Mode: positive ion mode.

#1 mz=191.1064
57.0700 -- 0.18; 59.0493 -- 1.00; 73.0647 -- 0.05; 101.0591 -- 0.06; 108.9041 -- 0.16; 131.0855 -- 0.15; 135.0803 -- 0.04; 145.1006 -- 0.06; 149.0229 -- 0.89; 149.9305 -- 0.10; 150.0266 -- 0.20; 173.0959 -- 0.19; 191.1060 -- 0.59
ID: The ion is C12H15O2+. (p = 0.96). RT 10.3 min.
Assigned peaks: 191.1060 C12H15O2+ precursor; 173.0959 C12H13O+ (H2O lost); 145.1006 C11H13+ (CH2O2 lost); 135.0803 C9H11O+ (C3H4O lost); 131.0855 C10H11+ (C2H4O2 lost); 101.0591 C5H9O2+ (C7H6 lost); 73.0647 C4H9O+; 59.0493 C3H7O+; 57.0700 C4H9+

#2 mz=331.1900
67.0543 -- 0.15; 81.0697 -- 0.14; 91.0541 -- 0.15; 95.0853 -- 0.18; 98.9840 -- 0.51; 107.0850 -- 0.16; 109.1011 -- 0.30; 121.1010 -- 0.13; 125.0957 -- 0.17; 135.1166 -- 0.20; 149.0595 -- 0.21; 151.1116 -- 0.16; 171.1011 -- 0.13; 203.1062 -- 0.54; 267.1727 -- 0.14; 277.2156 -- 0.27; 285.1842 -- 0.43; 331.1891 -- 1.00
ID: The ion is C20H27O4+. (p = 1.00). RT 10.4 min.
Assigned peaks: 331.1891 C20H27O4+ precursor; 285.1842 C19H25O2+ (CH2O2 lost); 267.1727 C19H23O+ (CH2O2 + H2O lost); 203.1062 C13H15O2+; 171.1011 C9H15O3+; 151.1116 C10H15O+; 149.0595 C9H9O2+; 135.1166 C10H15+; 125.0957 C8H13O+; 121.1010 C9H13+; 109.1011 C8H13+; 107.0850 C8H11+; 95.0853 C7H11+; 91.0541 C7H7+; 81.0697 C6H9+; 67.0543 C5H7+

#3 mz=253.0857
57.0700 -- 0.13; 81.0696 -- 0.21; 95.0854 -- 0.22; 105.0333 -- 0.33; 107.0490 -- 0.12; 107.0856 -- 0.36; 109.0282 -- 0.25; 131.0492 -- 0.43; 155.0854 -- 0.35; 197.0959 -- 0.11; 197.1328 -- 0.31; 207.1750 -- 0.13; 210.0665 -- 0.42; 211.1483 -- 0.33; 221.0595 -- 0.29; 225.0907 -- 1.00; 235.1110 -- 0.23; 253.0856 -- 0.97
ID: The ion is C16H13O3+. (p = 0.99). RT 10.6 min.
Assigned peaks: 253.0856 C16H13O3+ precursor; 225.0907 C15H13O2+ (CO lost); 221.0595 C15H9O2+ (CH4O lost); 210.0665 C14H10O2+•; 197.0959 C14H13O+ (C2O2 lost); 155.0854 C12H11+ (C4H2O3 lost); 131.0492 C9H7O+; 109.0282 C6H5O2+; 107.0490 C7H7O+; 105.0333 C7H5O+

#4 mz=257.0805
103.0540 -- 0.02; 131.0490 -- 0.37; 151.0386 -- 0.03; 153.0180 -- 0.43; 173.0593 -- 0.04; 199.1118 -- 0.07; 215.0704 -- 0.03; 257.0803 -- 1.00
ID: Formula C15H12O4, ion [M+H]+. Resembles Pinocembrin (O=C1CC(c2ccccc2)Oc2cc(O)cc(O)c21) but not peak for peak; possibly an isomer. RT 10.5 min.
Assigned peaks: 257.0803 C15H13O4+ precursor; 215.0704 C13H11O3+ (C2H2O lost); 173.0593 C11H9O2+ (C4H4O2 lost); 153.0180 C7H5O4+; 151.0386 C8H7O3+; 131.0490 C9H7O+; 103.0540 C8H7+

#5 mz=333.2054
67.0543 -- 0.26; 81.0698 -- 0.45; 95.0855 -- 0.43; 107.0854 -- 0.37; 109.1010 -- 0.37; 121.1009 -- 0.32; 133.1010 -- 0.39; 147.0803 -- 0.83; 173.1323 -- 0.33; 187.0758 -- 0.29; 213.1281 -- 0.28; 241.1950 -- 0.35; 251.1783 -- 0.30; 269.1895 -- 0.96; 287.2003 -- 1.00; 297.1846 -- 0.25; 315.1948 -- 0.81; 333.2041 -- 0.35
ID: The ion is C20H29O4+. (p = 1.00). RT 10.3 min.
Assigned peaks: 333.2041 C20H29O4+ precursor; 315.1948 C20H27O3+ (H2O lost); 297.1846 C20H25O2+ (2 H2O lost); 287.2003 C19H27O2+ (CH2O2 lost); 269.1895 C19H25O+ (CH2O2 + H2O lost); 251.1783 C19H23+ (CH6O4 lost); 241.1950 C18H25+ (C2H4O4 lost); 213.1281 C15H17O+; 187.0758 C12H11O2+; 173.1323 C13H17+; 147.0803 C10H11O+; 133.1010 C10H13+; 121.1009 C9H13+; 109.1010 C8H13+; 107.0854 C8H11+; 95.0855 C7H11+; 81.0698 C6H9+; 67.0543 C5H7+

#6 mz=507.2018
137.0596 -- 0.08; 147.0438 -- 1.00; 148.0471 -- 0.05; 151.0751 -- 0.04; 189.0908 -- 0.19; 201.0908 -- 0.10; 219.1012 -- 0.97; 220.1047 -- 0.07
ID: Putatively Lariciresinol p-coumarate (C29H30O8, [M+H]+): COc1cc(CC2COC(c3ccc(O)c(OC)c3)C2COC(=O)C=Cc2ccc(O)cc2)ccc1O. RT 10.3 min.
Assigned peaks: 219.1012 C13H15O3+; 201.0908 C13H13O2+; 189.0908 C12H13O2+; 151.0751 C9H11O2+; 147.0438 C9H7O2+ coumaroyl acylium; 137.0596 C8H9O2+ from *Cc1ccc(O)c(OC)c1

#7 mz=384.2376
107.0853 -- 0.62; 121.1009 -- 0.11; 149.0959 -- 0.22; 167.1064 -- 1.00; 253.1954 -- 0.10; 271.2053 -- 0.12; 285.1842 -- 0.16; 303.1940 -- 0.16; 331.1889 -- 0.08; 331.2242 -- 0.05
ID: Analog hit: 9-hydroxy-7-(2-hydroxypropan-2-yl)-1,4a-dimethyl-2,3,4,9,10,10a-hexahydrophenanthrene-1-carboxylic acid | CC(C)(O)c1ccc2c(c1)C(O)CC1C(C)(C(=O)O)CCCC21C | [M+NH4]+ | delta +34.0055 | +H2O2. (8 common, 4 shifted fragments) That gives C20H30O6 ([M+NH4]+). The scaffold is a hypothesis. RT 10.2 min.
Assigned peaks: 331.1889 C20H27O4+ (2 H2O + NH3 lost); 303.1940 C19H27O3+ (CH7NO3 lost); 285.1842 C19H25O2+ (CH9NO4 lost); 167.1064 C10H15O2+; 149.0959 C10H13O+; 121.1009 C9H13+; 107.0853 C8H11+

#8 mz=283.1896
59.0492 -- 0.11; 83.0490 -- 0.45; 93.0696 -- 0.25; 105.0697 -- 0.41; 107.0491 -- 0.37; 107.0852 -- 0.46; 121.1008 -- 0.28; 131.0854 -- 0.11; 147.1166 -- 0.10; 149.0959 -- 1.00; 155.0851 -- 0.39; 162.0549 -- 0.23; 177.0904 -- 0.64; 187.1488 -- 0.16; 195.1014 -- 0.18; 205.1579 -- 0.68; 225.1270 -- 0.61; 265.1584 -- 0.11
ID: C16H27O4+; most likely C16H26O4 as [M+H]+. No structure assigned. (p = 0.95). RT 10.3 min.
Assigned peaks: 205.1579 C14H21O+ (C2H6O3 lost); 195.1014 C11H15O3+ (C5H12O lost); 187.1488 C14H19+ (C2H8O4 lost); 155.0851 C12H11+; 149.0959 C10H13O+; 147.1166 C11H15+; 131.0854 C10H11+; 121.1008 C9H13+; 107.0852 C8H11+; 107.0491 C7H7O+; 105.0697 C8H9+; 93.0696 C7H9+; 83.0490 C5H7O+; 59.0492 C3H7O+

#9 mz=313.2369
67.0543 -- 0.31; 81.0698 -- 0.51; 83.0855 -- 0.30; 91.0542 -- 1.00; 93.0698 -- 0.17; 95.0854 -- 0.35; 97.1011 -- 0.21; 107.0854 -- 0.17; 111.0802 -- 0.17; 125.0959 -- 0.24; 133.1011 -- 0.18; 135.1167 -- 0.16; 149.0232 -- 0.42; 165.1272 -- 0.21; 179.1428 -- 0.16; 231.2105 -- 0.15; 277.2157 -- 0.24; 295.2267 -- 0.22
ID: The ion is C18H33O4+. (p = 1.00). RT 10.6 min.
Assigned peaks: 295.2267 C18H31O3+ (H2O lost); 277.2157 C18H29O2+ (2 H2O lost); 231.2105 C17H27+ (CH6O4 lost); 179.1428 C12H19O+; 165.1272 C11H17O+; 135.1167 C10H15+; 133.1011 C10H13+; 125.0959 C8H13O+; 111.0802 C7H11O+; 107.0854 C8H11+; 97.1011 C7H13+; 95.0854 C7H11+; 93.0698 C7H9+; 91.0542 C7H7+; 83.0855 C6H11+; 81.0698 C6H9+; 67.0543 C5H7+

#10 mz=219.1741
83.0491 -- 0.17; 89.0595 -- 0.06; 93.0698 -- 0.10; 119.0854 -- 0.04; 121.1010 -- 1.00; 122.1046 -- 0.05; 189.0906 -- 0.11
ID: The ion is C15H23O+. Class: Prenol lipids. (p = 1.00). RT 10.4 min.
Assigned peaks: 121.1010 C9H13+ (C6H10O lost); 119.0854 C9H11+; 93.0698 C7H9+; 83.0491 C5H7O+
Structure candidates for C15H22O [M+H]+, most likely first: 43% Curlone, C=C1C=CC(C(C)CC(=O)C=C(C)C)CC1; 57% other

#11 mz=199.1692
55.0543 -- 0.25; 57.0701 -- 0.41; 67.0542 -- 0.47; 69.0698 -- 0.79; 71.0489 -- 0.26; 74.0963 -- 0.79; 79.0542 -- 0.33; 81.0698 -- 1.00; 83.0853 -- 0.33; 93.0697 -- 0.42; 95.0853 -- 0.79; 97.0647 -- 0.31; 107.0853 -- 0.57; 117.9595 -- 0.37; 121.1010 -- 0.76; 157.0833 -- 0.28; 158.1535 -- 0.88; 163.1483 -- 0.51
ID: C12H23O2+; most likely C12H22O2 as [M+H]+. No structure assigned. (p = 0.93). RT 10.3 min.
Assigned peaks: 163.1483 C12H19+ (2 H2O lost); 121.1010 C9H13+ (C3H10O2 lost); 107.0853 C8H11+ (C4H12O2 lost); 97.0647 C6H9O+; 95.0853 C7H11+; 93.0697 C7H9+; 83.0853 C6H11+; 81.0698 C6H9+; 79.0542 C6H7+; 71.0489 C4H7O+; 69.0698 C5H9+; 67.0542 C5H7+; 57.0701 C4H9+; 55.0543 C4H7+

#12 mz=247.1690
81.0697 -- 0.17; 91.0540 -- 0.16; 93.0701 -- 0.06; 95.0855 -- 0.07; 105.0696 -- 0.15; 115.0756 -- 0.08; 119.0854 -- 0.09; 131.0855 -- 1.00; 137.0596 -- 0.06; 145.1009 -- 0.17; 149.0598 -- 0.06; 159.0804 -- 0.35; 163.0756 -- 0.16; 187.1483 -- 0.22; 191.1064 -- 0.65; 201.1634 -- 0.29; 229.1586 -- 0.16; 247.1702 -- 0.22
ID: The ion is C16H23O2+. (p = 1.00). RT 10.3 min.
Assigned peaks: 247.1702 C16H23O2+ precursor; 229.1586 C16H21O+ (H2O lost); 201.1634 C15H21+ (CH2O2 lost); 191.1064 C12H15O2+ (C4H8 lost); 187.1483 C14H19+ (C2H4O2 lost); 163.0756 C10H11O2+ (C6H12 lost); 159.0804 C11H11O+ (C5H12O lost); 149.0598 C9H9O2+ (C7H14 lost); 145.1009 C11H13+; 137.0596 C8H9O2+; 131.0855 C10H11+; 119.0854 C9H11+; 115.0756 C6H11O2+; 105.0696 C8H9+; 95.0855 C7H11+; 93.0701 C7H9+; 91.0540 C7H7+; 81.0697 C6H9+

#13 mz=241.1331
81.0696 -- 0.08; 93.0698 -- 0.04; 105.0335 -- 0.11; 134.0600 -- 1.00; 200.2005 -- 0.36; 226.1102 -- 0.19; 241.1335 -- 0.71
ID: C15H17N2O+; most likely C15H16N2O as [M+H]+. No structure assigned. Class: Benzene and substituted derivatives. (p = 0.99). RT 10.2 min.
Assigned peaks: 241.1335 C15H17N2O+ precursor; 226.1102 C14H14N2O+•; 134.0600 C8H8NO+; 105.0335 C7H5O+; 93.0698 C7H9+; 81.0696 C6H9+
Structure candidates for C15H16N2O [M+H]+, most likely first: 35% bis[4-(methylamino)phenyl]methanone, CNc1ccc(C(=O)c2ccc(NC)cc2)cc1; 12% 1,3-Dimethyl-1,3-diphenylurea, CN(C(=O)N(C)c1ccccc1)c1ccccc1; 53% other

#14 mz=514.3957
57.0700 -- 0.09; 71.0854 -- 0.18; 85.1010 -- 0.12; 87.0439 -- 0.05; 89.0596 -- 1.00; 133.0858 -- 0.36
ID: C25H56NO9+; most likely C25H52O9 as [M+NH4]+. No structure assigned. (p = 0.95). RT 10.5 min.
Assigned peaks: 133.0858 C6H13O3+; 89.0596 C4H9O2+; 87.0439 C4H7O2+; 85.1010 C6H13+; 71.0854 C5H11+; 57.0700 C4H9+
Structure candidates for C25H52O9 [M+NH4]+, most likely first: 46% CCCCCCCCCOCCOCCOCCOCCOCCOCCOCCOCCO; 3% CC(C)CCCCCCOCCOCCOCCOCCOCCOCCOCCOCCO (in silico); 51% other

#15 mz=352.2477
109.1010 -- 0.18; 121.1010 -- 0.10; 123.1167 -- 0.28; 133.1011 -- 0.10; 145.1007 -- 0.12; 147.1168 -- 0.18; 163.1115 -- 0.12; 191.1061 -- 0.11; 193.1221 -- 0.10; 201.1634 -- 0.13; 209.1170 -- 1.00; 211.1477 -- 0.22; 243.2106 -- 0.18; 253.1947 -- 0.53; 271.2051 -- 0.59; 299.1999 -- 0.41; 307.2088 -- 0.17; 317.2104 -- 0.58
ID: C20H34NO4+; most likely C20H30O4 as [M+NH4]+. No structure assigned. (p = 0.97). RT 10.2 min.
Assigned peaks: 317.2104 C20H29O3+ (H2O + NH3 lost); 299.1999 C20H27O2+ (2 H2O + NH3 lost); 271.2051 C19H27O+ (CH7NO3 lost); 253.1947 C19H25+ (CH9NO4 lost); 243.2106 C18H27+; 209.1170 C12H17O3+; 201.1634 C15H21+; 193.1221 C12H17O2+; 191.1061 C12H15O2+; 163.1115 C11H15O+; 147.1168 C11H15+; 145.1007 C11H13+; 133.1011 C10H13+; 123.1167 C9H15+; 121.1010 C9H13+; 109.1010 C8H13+

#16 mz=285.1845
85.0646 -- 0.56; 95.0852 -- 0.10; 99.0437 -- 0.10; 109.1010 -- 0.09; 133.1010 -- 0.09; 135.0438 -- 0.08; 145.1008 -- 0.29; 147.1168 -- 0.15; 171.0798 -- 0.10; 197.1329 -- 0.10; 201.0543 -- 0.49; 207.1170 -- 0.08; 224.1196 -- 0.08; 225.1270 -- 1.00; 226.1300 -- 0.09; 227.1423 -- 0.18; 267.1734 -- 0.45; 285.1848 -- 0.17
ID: The ion is C19H25O2+. (p = 1.00). RT 10.5 min.
Assigned peaks: 285.1848 C19H25O2+ precursor; 267.1734 C19H23O+ (H2O lost); 227.1423 C16H19O+ (C3H6O lost); 225.1270 C16H17O+ (C3H8O lost); 207.1170 C16H15+ (C3H10O2 lost); 197.1329 C15H17+ (C4H8O2 lost); 171.0798 C12H11O+; 147.1168 C11H15+; 145.1008 C11H13+; 135.0438 C8H7O2+; 133.1010 C10H13+; 109.1010 C8H13+; 99.0437 C5H7O2+; 95.0852 C7H11+; 85.0646 C5H9O+

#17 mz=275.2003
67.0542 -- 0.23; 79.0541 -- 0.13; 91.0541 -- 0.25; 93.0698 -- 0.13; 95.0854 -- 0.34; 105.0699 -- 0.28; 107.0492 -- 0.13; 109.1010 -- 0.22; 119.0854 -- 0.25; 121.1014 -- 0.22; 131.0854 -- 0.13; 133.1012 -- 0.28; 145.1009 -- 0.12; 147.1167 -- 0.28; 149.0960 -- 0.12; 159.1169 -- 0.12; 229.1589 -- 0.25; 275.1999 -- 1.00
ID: The ion is C18H27O2+. May be an in-source fragment. (p = 1.00). RT 10.4 min.
Assigned peaks: 275.1999 C18H27O2+ precursor; 229.1589 C16H21O+ (C2H6O lost); 159.1169 C12H15+; 149.0960 C10H13O+; 147.1167 C11H15+; 145.1009 C11H13+; 133.1012 C10H13+; 131.0854 C10H11+; 121.1014 C9H13+; 119.0854 C9H11+; 109.1010 C8H13+; 107.0492 C7H7O+; 105.0699 C8H9+; 95.0854 C7H11+; 93.0698 C7H9+; 91.0541 C7H7+; 79.0541 C6H7+; 67.0542 C5H7+

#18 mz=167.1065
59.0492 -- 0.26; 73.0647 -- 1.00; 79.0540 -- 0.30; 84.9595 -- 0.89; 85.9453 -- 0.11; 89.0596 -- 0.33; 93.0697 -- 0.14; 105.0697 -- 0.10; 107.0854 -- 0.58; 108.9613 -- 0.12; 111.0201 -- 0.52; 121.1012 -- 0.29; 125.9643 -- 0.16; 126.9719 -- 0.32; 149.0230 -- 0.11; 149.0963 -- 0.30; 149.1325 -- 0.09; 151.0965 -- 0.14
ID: The ion is C10H15O2+. (p = 0.93). RT 10.3 min.
Assigned peaks: 149.0963 C10H13O+ (H2O lost); 121.1012 C9H13+ (CH2O2 lost); 107.0854 C8H11+ (C2H4O2 lost); 105.0697 C8H9+ (C2H6O2 lost); 93.0697 C7H9+ (C3H6O2 lost); 79.0540 C6H7+ (C4H8O2 lost); 73.0647 C4H9O+ (C6H6O lost); 59.0492 C3H7O+

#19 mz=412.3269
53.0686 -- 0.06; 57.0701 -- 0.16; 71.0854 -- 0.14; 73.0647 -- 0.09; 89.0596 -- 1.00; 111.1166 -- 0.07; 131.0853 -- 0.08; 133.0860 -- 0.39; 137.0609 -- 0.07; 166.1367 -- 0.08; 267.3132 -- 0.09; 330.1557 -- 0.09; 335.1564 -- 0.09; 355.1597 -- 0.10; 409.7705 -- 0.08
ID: C20H46NO7+; most likely C20H42O7 as [M+NH4]+. No structure assigned. (p = 0.94). RT 10.4 min.
Assigned peaks: 133.0860 C6H13O3+; 131.0853 C10H11+; 111.1166 C8H15+; 89.0596 C4H9O2+; 73.0647 C4H9O+; 71.0854 C5H11+; 57.0701 C4H9+
Structure candidates for C20H42O7 [M+NH4]+, most likely first: 47% CCCCCCCCOCCOCCOCCOCCOCCOCCO; 4% CCCCC(CC)COCCOCCOCCOCCOCCOCCO; 49% other

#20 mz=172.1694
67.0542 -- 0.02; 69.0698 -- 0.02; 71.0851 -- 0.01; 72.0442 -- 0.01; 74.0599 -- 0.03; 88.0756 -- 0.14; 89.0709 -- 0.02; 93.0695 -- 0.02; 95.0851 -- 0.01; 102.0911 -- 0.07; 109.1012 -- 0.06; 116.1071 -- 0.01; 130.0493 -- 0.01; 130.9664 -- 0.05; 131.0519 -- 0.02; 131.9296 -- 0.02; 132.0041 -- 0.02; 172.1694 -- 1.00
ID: C10H22NO+; most likely C10H21NO as [M+H]+. No structure assigned. (p = 0.93). RT 10.4 min.
Assigned peaks: 172.1694 C10H22NO+ precursor; 116.1071 C6H14NO+ (C4H8 lost); 109.1012 C8H13+ (C2H9NO lost); 102.0911 C5H12NO+ (C5H10 lost); 95.0851 C7H11+ (C3H11NO lost); 93.0695 C7H9+ (C3H13NO lost); 88.0756 C4H10NO+ (C6H12 lost); 74.0599 C3H8NO+ (C7H14 lost); 72.0442 C3H6NO+; 71.0851 C5H11+; 69.0698 C5H9+; 67.0542 C5H7+
Structure candidates for C10H21NO [M+H]+, most likely first: 44% Decanamide, CCCCCCCCCC(N)=O; 56% other

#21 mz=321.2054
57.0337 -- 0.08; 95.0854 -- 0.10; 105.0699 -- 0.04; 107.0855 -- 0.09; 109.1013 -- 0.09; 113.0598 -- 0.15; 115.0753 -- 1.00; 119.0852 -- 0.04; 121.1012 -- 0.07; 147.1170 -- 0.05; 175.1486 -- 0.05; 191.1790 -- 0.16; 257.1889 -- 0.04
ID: C19H29O4+; most likely C19H28O4 as [M+H]+. No structure assigned. (p = 0.84). RT 10.5 min.
Assigned peaks: 257.1889 C18H25O+ (CH2O2 + H2O lost); 191.1790 C14H23+; 175.1486 C13H19+; 147.1170 C11H15+; 121.1012 C9H13+; 119.0852 C9H11+; 115.0753 C6H11O2+; 113.0598 C6H9O2+; 109.1013 C8H13+; 107.0855 C8H11+; 105.0699 C8H9+; 95.0854 C7H11+; 57.0337 C3H5O+

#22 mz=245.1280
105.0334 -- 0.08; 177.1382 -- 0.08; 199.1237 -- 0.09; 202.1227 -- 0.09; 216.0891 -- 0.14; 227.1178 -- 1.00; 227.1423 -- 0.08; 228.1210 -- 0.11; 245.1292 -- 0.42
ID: The ion is C14H17N2O2+. (p = 1.00). RT 10.5 min.
Assigned peaks: 245.1292 C14H17N2O2+ precursor; 227.1178 C14H15N2O+ (H2O lost); 216.0891 C12H12N2O2+•; 202.1227 C13H16NO+ (HNCO lost); 199.1237 C13H15N2+ (CH2O2 lost); 105.0334 C7H5O+

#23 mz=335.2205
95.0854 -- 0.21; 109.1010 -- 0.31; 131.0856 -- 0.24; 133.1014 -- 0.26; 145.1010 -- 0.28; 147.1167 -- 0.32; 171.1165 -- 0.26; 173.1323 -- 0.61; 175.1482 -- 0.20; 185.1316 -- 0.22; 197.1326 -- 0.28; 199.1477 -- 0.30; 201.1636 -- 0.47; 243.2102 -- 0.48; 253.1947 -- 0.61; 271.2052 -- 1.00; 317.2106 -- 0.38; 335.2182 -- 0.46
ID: C20H31O4+; most likely C20H30O4 as [M+H]+. No structure assigned. (p = 0.86). RT 10.5 min.
Assigned peaks: 335.2182 C20H31O4+ precursor; 317.2106 C20H29O3+ (H2O lost); 271.2052 C19H27O+ (CH2O2 + H2O lost); 253.1947 C19H25+ (CH6O4 lost); 243.2102 C18H27+ (C2H4O4 lost); 201.1636 C15H21+; 199.1477 C15H19+; 185.1316 C14H17+; 175.1482 C13H19+; 173.1323 C13H17+; 171.1165 C13H15+; 147.1167 C11H15+; 145.1010 C11H13+; 133.1014 C10H13+; 131.0856 C10H11+; 109.1010 C8H13+; 95.0854 C7H11+

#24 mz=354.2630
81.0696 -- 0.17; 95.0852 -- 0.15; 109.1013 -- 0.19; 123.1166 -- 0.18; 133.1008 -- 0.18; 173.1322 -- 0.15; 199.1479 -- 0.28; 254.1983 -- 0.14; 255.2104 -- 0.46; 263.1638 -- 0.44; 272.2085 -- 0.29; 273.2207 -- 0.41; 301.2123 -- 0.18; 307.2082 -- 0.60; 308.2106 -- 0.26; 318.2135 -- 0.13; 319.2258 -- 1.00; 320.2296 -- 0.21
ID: C20H36NO4+; most likely C20H32O4 as [M+NH4]+. No structure assigned. (p = 0.97). RT 10.3 min.
Assigned peaks: 319.2258 C20H31O3+ (H2O + NH3 lost); 273.2207 C19H29O+ (CH7NO3 lost); 255.2104 C19H27+ (CH9NO4 lost); 173.1322 C13H17+; 133.1008 C10H13+; 123.1166 C9H15+; 109.1013 C8H13+; 95.0852 C7H11+; 81.0696 C6H9+

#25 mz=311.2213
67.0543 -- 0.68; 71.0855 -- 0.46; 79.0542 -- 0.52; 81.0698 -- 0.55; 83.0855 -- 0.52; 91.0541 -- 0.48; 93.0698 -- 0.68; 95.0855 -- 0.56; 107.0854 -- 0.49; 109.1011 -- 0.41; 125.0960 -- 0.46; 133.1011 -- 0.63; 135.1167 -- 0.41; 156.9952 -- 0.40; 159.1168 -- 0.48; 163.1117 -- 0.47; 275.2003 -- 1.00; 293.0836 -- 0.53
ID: The ion is C18H31O4+. (p = 1.00). RT 10.4 min.
Assigned peaks: 275.2003 C18H27O2+ (2 H2O lost); 163.1117 C11H15O+; 159.1168 C12H15+; 135.1167 C10H15+; 133.1011 C10H13+; 125.0960 C8H13O+; 109.1011 C8H13+; 107.0854 C8H11+; 95.0855 C7H11+; 93.0698 C7H9+; 91.0541 C7H7+; 83.0855 C6H11+; 81.0698 C6H9+; 79.0542 C6H7+; 71.0855 C5H11+; 67.0543 C5H7+

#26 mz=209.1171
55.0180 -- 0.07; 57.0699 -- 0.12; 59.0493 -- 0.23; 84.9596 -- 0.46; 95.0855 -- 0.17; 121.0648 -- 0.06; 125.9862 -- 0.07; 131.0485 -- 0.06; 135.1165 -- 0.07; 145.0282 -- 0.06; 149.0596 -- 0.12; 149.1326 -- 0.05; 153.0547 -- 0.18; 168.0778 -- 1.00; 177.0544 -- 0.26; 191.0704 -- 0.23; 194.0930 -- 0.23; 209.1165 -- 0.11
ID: C12H17O3+; most likely C12H16O3 as [M+H]+. No structure assigned. Class: Phenol ethers. (p = 0.96). RT 10.4 min.
Assigned peaks: 209.1165 C12H17O3+ precursor; 194.0930 C11H14O3+•; 168.0778 C9H12O3+•; 153.0547 C8H9O3+ (C4H8 lost); 149.0596 C9H9O2+ (C3H8O lost); 135.1165 C10H15+ (C2H2O3 lost); 131.0485 C9H7O+ (C3H10O2 lost); 121.0648 C8H9O+ (C4H8O2 lost); 95.0855 C7H11+; 59.0493 C3H7O+; 57.0699 C4H9+; 55.0180 C3H3O+
Structure candidates for C12H16O3 [M+H]+, most likely first: 31% Elemicin, C=CCc1cc(OC)c(OC)c(OC)c1; 27% gamma-Asarone, C=CCc1cc(OC)c(OC)cc1OC; 42% other

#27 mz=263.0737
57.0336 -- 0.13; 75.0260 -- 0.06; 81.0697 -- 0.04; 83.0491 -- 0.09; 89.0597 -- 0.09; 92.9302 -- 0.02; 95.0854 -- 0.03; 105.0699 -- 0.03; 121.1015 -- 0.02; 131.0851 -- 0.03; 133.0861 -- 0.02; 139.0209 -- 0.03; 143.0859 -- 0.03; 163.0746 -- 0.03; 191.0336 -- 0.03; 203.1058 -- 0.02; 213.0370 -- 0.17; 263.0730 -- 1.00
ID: Formula only (level 4): ion C14H15O3S+; adduct uncertain. RT 10.4 min.
Assigned peaks: 263.0730 C14H15O3S+ precursor; 213.0370 C13H9OS+ (CH6O2 lost); 203.1058 C13H15O2+ (COS lost); 163.0746 C10H11O2+ (C4H4OS lost); 143.0859 C11H11+; 139.0209 C7H7OS+; 131.0851 C10H11+; 105.0699 C8H9+; 95.0854 C7H11+; 83.0491 C5H7O+; 81.0697 C6H9+; 75.0260 C3H7S+; 57.0336 C3H5O+

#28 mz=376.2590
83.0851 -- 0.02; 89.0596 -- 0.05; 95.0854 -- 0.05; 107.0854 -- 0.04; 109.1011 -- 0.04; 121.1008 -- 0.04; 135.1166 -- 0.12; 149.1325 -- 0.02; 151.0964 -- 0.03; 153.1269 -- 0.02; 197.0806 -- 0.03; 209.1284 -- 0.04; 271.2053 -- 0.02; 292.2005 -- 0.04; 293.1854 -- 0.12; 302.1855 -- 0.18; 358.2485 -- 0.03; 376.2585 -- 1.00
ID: C21H34N3O3+; most likely C21H33N3O3 as [M+H]+. No structure assigned. (p = 0.96). RT 10.4 min.
Assigned peaks: 376.2585 C21H34N3O3+ precursor; 358.2485 C21H32N3O2+ (H2O lost); 302.1855 C17H24N3O2+ (C4H10O lost); 293.1854 C16H25N2O3+ (C5H9N lost); 292.2005 C16H26N3O2+ (C5H8O lost); 271.2053 C19H27O+; 209.1284 C11H17N2O2+; 153.1269 C10H17O+; 149.1325 C11H17+; 135.1166 C10H15+; 121.1008 C9H13+; 109.1011 C8H13+; 107.0854 C8H11+; 95.0854 C7H11+; 83.0851 C6H11+
Structure candidates for C21H33N3O3 [M+H]+, most likely first: 39% CC(C)(C)C(=O)Nc1cc(NC(=O)C(C)(C)C)cc(NC(=O)C(C)(C)C)c1; 5% N-[3,5-bis(2-methylbutanoylamino)phenyl]-2-methylbutanamide, CCC(C)C(=O)Nc1cc(NC(=O)C(C)CC)cc(NC(=O)C(C)CC)c1; 56% other

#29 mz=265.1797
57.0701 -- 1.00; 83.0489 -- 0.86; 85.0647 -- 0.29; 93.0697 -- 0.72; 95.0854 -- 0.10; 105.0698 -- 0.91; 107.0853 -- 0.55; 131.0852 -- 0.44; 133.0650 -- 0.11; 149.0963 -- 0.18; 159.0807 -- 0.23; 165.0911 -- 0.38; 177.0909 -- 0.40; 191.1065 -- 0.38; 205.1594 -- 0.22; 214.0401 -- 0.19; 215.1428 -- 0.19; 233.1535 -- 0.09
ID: The ion is C16H25O3+. Class: Prenol lipids. (p = 1.00). RT 10.3 min.
Assigned peaks: 233.1535 C15H21O2+ (CH4O lost); 215.1428 C15H19O+ (CH6O2 lost); 205.1594 C14H21O+ (C2H4O2 lost); 191.1065 C12H15O2+ (C4H10O lost); 177.0909 C11H13O2+ (C5H12O lost); 165.0911 C10H13O2+; 149.0963 C10H13O+; 133.0650 C9H9O+; 131.0852 C10H11+; 107.0853 C8H11+; 105.0698 C8H9+; 95.0854 C7H11+; 93.0697 C7H9+; 85.0647 C5H9O+; 83.0489 C5H7O+; 57.0701 C4H9+

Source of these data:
Listed for the study as a whole: Aspergillaceae sp., Meruliaceae sp.
Acquired on: Q Exactive Plus
Extract: 50/50 methanol/water
Material: unwetted wood shavings
Project: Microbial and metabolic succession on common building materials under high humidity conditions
